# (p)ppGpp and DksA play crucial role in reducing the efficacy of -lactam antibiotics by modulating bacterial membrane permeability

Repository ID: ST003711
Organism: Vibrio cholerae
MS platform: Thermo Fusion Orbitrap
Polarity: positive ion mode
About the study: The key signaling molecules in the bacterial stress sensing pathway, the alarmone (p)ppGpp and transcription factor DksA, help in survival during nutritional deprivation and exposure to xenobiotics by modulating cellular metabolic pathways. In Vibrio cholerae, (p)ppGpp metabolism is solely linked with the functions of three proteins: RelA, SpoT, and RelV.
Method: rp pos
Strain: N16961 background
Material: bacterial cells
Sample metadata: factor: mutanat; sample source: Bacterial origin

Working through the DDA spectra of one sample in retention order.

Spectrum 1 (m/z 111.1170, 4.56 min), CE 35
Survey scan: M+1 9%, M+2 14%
55.0544 : 747 C4H7+ loss of C4H8
57.9993 : 249
69.0701 : 999 C5H9+ loss of C3H6
93.0702 : 698
95.0494 : 570
What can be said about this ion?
Composition C8H15+; not identified further.

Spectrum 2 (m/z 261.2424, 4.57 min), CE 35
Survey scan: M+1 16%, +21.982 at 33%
57.0703 : 395 C4H9+
59.0495 : 999 C3H7O+
71.0859 : 261 C5H11+
85.1017 : 162 C6H13+
103.0758 : 285 C5H11O2+
What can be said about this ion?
Likely formula C15H32O3 ([M+H]+, ion C15H33O3+).
Structure candidates for C15H32O3 [M+H]+, most likely first: 1-[2-(2-methoxyethoxy)ethoxy]decane, CCCCCCCCCCOCCOCCOC, p=0.45 | something else, p=0.55

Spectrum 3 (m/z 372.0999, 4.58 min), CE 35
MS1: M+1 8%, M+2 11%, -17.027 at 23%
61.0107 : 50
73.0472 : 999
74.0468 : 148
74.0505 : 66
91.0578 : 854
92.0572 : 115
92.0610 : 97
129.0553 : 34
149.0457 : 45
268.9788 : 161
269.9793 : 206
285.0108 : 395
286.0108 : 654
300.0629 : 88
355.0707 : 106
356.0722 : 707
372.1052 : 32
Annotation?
Unknown.

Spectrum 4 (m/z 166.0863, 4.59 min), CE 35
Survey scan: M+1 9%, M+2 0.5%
93.0704 : 51 C7H9+ loss of C2H3NO2
103.0548 : 270 C8H7+ loss of CH5NO2
120.0814 : 999 C8H10N+ loss of CH2O2
Which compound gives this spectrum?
[M+H]+, C9H11NO2, NC(Cc1ccccc1)C(=O)O, Phenylalanine [level 2]

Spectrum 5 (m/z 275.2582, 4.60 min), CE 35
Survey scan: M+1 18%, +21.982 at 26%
57.0703 : 443 C4H9+
59.0495 : 999 C3H7O+
71.0860 : 436 C5H11+
85.1016 : 344 C6H13+
117.0914 : 54 C6H13O2+
Which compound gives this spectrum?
Likely formula C16H34O3 ([M+H]+, ion C16H35O3+).
Structure candidates for C16H34O3 [M+H]+, most likely first: 1-(1-decoxypropan-2-yloxy)propan-2-ol, CCCCCCCCCCOCC(C)OCC(C)O, p=0.11 | CC(C)CCCC(C)CCOCC(C)OCC(C)O (in silico), p=0.08 | something else, p=0.81

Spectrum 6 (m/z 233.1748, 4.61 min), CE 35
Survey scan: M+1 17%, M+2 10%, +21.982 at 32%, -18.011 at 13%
57.0339 : 999 C3H5O+
59.0495 : 307 C3H7O+
70.0290 : 60
72.0448 : 311
73.0288 : 62 C3H5O2+
81.0702 : 95 C6H9+
88.0396 : 79
141.0665 : 527
169.0612 : 95
187.0726 : 87
Best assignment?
Composition C12H25O4+; not identified further.

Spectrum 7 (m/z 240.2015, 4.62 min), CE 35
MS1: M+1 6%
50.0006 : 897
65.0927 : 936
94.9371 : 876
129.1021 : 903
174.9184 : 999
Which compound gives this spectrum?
Unassigned.

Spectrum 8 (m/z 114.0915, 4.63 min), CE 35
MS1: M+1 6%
51.0613 : 12
55.0181 : 23 C3H3O+ loss of C3H9N
55.0546 : 66 C4H7+ loss of C2H5NO
67.0545 : 28 C5H7+ loss of CH5NO
68.0498 : 22 C4H6N+ loss of C2H6O
69.0703 : 150 C5H9+ loss of CH3NO
71.0493 : 12 C4H7O+ loss of C2H5N
79.0546 : 149 C6H7+ loss of H2O + NH3
83.9532 : 14
96.0813 : 67 C6H10N+ loss of H2O
97.0652 : 26 C6H9O+ loss of NH3
114.0919 : 999 precursor
Identity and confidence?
Composition C6H12NO+; not identified further.

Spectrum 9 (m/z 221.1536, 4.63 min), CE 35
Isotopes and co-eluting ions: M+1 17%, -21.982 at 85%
55.0546 : 260 C4H7+
57.0702 : 999 C4H9+
67.0546 : 306 C5H7+
69.0703 : 302 C5H9+
79.0545 : 240 C6H7+
81.0703 : 420 C6H9+
83.0495 : 158 C5H7O+
83.0859 : 411 C6H11+
91.0547 : 272 C7H7+
93.0702 : 250 C7H9+
95.0496 : 88 C6H7O+
95.0859 : 110 C7H11+
105.0703 : 225 C8H9+
107.0860 : 370 C8H11+
109.0651 : 179 C7H9O+
109.1017 : 599 C8H13+
111.0809 : 746 C7H11O+
119.0860 : 365 C9H11+
121.0653 : 384 C8H9O+
121.1015 : 152 C9H13+
123.0809 : 171 C8H11O+ loss of C6H10O
123.1172 : 86 C9H15+ loss of C5H6O2
133.1018 : 359 C10H13+ loss of C4H8O2
134.1095 : 80
135.0806 : 191 C9H11O+ loss of C5H10O
135.1173 : 167 C10H15+ loss of C4H6O2
137.0600 : 83 C8H9O2+ loss of C6H12
137.0966 : 618 C9H13O+ loss of C5H8O
151.1121 : 123 C10H15O+ loss of C4H6O
153.0918 : 299 C9H13O2+ loss of C5H8
161.0967 : 104 C11H13O+ loss of C3H8O
165.0916 : 333 C10H13O2+ loss of C4H8
175.1487 : 374 C13H19+ loss of CH2O2
193.1594 : 702 C13H21O+ loss of CO
203.1435 : 107 C14H19O+ loss of H2O
221.1543 : 226 precursor
What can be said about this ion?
Composition C14H21O2+; not identified further.

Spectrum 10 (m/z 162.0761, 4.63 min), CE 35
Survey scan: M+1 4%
70.0656 : 115 C4H8N+ loss of C2H4O4
73.0288 : 999 C3H5O2+ loss of C3H7NO2
116.0711 : 248 C5H10NO2+ loss of CH2O2
162.0765 : 32 precursor
Which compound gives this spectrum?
Composition C6H12NO4+; not identified further.

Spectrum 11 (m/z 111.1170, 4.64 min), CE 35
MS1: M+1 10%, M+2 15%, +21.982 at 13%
55.0544 : 781 C4H7+ loss of C4H8
67.0544 : 300 C5H7+ loss of C3H8
69.0701 : 999 C5H9+ loss of C3H6
91.0546 : 282
93.0701 : 461
95.0494 : 414
98.0855 : 278
Identity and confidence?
Composition C8H15+; not identified further.

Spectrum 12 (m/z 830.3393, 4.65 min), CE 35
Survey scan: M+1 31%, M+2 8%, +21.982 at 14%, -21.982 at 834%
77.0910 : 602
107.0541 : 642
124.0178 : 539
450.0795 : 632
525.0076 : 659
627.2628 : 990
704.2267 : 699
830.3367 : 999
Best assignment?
No confident match or formula.

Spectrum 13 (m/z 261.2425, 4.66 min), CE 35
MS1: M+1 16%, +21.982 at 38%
57.0703 : 390 C4H9+
57.0717 : 49
59.0495 : 999 C3H7O+
71.0860 : 312 C5H11+
85.1016 : 197 C6H13+
103.0758 : 340 C5H11O2+
Identity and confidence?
Likely formula C15H32O3 ([M+H]+, ion C15H33O3+).
Structure candidates for C15H32O3 [M+H]+, most likely first: 1-[2-(2-methoxyethoxy)ethoxy]decane, CCCCCCCCCCOCCOCCOC, p=0.45 | something else, p=0.55

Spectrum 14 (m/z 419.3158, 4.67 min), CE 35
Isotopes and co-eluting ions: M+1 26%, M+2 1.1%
57.0702 : 320 C4H9+
71.0859 : 625 C5H11+
85.1016 : 363 C6H13+
87.0556 : 42
90.9319 : 35
116.1382 : 44
118.9840 : 34
149.0239 : 999 C8H5O3+
150.8283 : 42
162.9125 : 43
Annotation?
Ion C26H43O4+; neutral C26H42O4, RDBE 6; structure open.

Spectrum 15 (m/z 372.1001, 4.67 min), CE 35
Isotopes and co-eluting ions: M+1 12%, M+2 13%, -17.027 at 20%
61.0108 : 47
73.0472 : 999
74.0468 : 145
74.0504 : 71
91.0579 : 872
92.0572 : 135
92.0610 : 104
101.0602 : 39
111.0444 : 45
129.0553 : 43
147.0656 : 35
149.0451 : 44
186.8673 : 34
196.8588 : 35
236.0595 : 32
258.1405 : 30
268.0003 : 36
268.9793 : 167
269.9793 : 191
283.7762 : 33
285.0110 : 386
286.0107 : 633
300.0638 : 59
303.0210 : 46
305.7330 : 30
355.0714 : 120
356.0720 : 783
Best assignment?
Unassigned.

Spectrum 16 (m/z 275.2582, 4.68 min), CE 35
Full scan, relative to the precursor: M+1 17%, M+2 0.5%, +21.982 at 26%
57.0703 : 316 C4H9+
59.0495 : 999 C3H7O+
69.0702 : 33
71.0860 : 612 C5H11+
83.0858 : 44 C6H11+
85.1017 : 502 C6H13+
117.0914 : 42 C6H13O2+
Identity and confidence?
Likely formula C16H34O3 ([M+H]+, ion C16H35O3+).
Structure candidates for C16H34O3 [M+H]+, most likely first: 1-(1-decoxypropan-2-yloxy)propan-2-ol, CCCCCCCCCCOCC(C)OCC(C)O, p=0.11 | CC(C)CCCC(C)CCOCC(C)OCC(C)O (in silico), p=0.08 | something else, p=0.81

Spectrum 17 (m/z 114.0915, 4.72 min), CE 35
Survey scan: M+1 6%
55.0181 : 20 C3H3O+ loss of C3H9N
55.0545 : 59 C4H7+ loss of C2H5NO
67.0545 : 29 C5H7+ loss of CH5NO
69.0702 : 142 C5H9+ loss of CH3NO
70.0654 : 16 C4H8N+ loss of C2H4O
79.0546 : 133 C6H7+ loss of H2O + NH3
86.0967 : 15 C5H12N+ loss of CO
96.0811 : 70 C6H10N+ loss of H2O
97.0650 : 22 C6H9O+ loss of NH3
114.0918 : 999 precursor
Identity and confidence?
Composition C6H12NO+; not identified further.

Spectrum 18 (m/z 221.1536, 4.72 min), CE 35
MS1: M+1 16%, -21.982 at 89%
55.0546 : 412 C4H7+
57.0703 : 999 C4H9+
59.0494 : 156 C3H7O+
67.0546 : 350 C5H7+
69.0701 : 291 C5H9+
79.0545 : 180 C6H7+
81.0703 : 439 C6H9+
83.0494 : 125 C5H7O+
83.0859 : 335 C6H11+
91.0545 : 230 C7H7+
93.0702 : 197 C7H9+
95.0858 : 217 C7H11+
105.0701 : 284 C8H9+
107.0861 : 375 C8H11+
109.0651 : 243 C7H9O+
109.1017 : 761 C8H13+
111.0809 : 720 C7H11O+
119.0862 : 379 C9H11+
121.0652 : 329 C8H9O+
121.1014 : 189 C9H13+
123.0810 : 137 C8H11O+ loss of C6H10O
123.1172 : 135 C9H15+ loss of C5H6O2
133.1015 : 296 C10H13+ loss of C4H8O2
134.1096 : 117 C10H14+•
135.0809 : 263 C9H11O+ loss of C5H10O
135.1174 : 122 C10H15+ loss of C4H6O2
137.0966 : 682 C9H13O+ loss of C5H8O
147.1173 : 99 C11H15+ loss of C3H6O2
151.1123 : 156 C10H15O+ loss of C4H6O
153.0915 : 366 C9H13O2+ loss of C5H8
161.0965 : 119 C11H13O+ loss of C3H8O
165.0915 : 292 C10H13O2+ loss of C4H8
175.1491 : 403 C13H19+ loss of CH2O2
193.1594 : 690 C13H21O+ loss of CO
203.1437 : 127 C14H19O+ loss of H2O
221.1545 : 196 precursor
Annotation?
Composition C14H21O2+; not identified further.
